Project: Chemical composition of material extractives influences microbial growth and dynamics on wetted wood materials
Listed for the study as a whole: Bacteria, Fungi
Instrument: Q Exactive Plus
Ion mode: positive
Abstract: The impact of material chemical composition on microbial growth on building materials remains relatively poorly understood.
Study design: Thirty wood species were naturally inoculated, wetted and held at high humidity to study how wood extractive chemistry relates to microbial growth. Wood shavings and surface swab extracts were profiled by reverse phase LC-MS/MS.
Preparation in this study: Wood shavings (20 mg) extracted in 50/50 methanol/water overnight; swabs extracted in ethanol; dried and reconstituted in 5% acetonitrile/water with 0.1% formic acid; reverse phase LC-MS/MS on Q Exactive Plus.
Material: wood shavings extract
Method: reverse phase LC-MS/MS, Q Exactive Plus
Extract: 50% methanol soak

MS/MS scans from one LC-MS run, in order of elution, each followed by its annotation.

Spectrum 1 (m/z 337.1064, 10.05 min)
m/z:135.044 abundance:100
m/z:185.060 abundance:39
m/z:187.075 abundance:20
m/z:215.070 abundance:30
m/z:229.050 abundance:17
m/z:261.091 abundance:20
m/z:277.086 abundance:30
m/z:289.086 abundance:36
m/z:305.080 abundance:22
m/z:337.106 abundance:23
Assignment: Composition C20H17O5+; not identified further. (p = 1.00).
Peaks: m/z 337.106 C20H17O5+ precursor; m/z 305.080 C19H13O4+ (loss of CH4O); m/z 289.086 C19H13O3+ (loss of CH4O2); m/z 277.086 C18H13O3+ (loss of C2H4O2); m/z 261.091 C18H13O2+ (loss of C2H4O3); m/z 229.050 C13H9O4+; m/z 215.070 C13H11O3+; m/z 187.075 C12H11O2+; m/z 185.060 C12H9O2+; m/z 135.044 C8H7O2+

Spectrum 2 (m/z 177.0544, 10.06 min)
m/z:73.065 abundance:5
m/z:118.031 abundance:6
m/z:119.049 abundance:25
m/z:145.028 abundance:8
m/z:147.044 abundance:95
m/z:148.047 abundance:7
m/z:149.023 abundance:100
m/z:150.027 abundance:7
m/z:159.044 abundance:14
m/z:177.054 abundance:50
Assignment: Composition C10H9O3+; not identified further. Possibly formed in the source. (p = 0.99).
Peaks: m/z 177.054 C10H9O3+ precursor; m/z 159.044 C10H7O2+ (loss of H2O); m/z 149.023 C8H5O3+ (loss of C2H4); m/z 147.044 C9H7O2+ (loss of CH2O); m/z 145.028 C9H5O2+ (loss of CH4O); m/z 119.049 C8H7O+ (loss of C2H2O2)

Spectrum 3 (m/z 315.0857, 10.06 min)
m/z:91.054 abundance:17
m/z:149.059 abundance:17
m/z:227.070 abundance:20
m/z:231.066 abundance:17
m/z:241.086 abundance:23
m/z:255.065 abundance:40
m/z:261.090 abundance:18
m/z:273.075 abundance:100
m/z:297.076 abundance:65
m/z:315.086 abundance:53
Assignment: Ion C17H15O6+, likely [M+H]+ of C17H14O6; structure open. (p = 0.83).
Peaks: m/z 315.086 C17H15O6+ precursor; m/z 297.076 C17H13O5+ (loss of H2O); m/z 273.075 C15H13O5+ (loss of C2H2O); m/z 255.065 C15H11O4+ (loss of C2H4O2); m/z 241.086 C15H13O3+ (loss of C2H2O3); m/z 231.066 C13H11O4+ (loss of C4H4O2); m/z 227.070 C14H11O3+ (loss of C3H4O3); m/z 149.059 C9H9O2+; m/z 91.054 C7H7+

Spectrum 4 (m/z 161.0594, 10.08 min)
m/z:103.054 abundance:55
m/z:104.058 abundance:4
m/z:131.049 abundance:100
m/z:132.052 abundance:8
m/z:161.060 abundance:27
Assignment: Composition C10H9O2+; not identified further. (p = 1.00).
Peaks: m/z 161.060 C10H9O2+ precursor; m/z 131.049 C9H7O+ (loss of CH2O); m/z 103.054 C8H7+ (loss of C2H2O2)

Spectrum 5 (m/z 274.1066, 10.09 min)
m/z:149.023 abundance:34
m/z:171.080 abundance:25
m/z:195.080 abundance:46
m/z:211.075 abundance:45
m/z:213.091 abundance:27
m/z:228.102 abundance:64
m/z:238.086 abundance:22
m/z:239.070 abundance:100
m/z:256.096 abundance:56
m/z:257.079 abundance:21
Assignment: Ion C15H16NO4+, likely [M+H]+ of C15H15NO4; structure open. (p = 0.83).
Peaks: m/z 257.079 C15H13O4+ (loss of NH3); m/z 256.096 C15H14NO3+ (loss of H2O); m/z 239.070 C15H11O3+ (loss of H2O + NH3); m/z 238.086 C15H12NO2+ (loss of 2 H2O); m/z 228.102 C14H14NO2+ (loss of CH2O2); m/z 213.091 C14H13O2+ (loss of CH3NO2); m/z 211.075 C14H11O2+ (loss of CH5NO2); m/z 195.080 C14H11O+ (loss of CH5NO3); m/z 171.080 C12H11O+; m/z 149.023 C8H5O3+
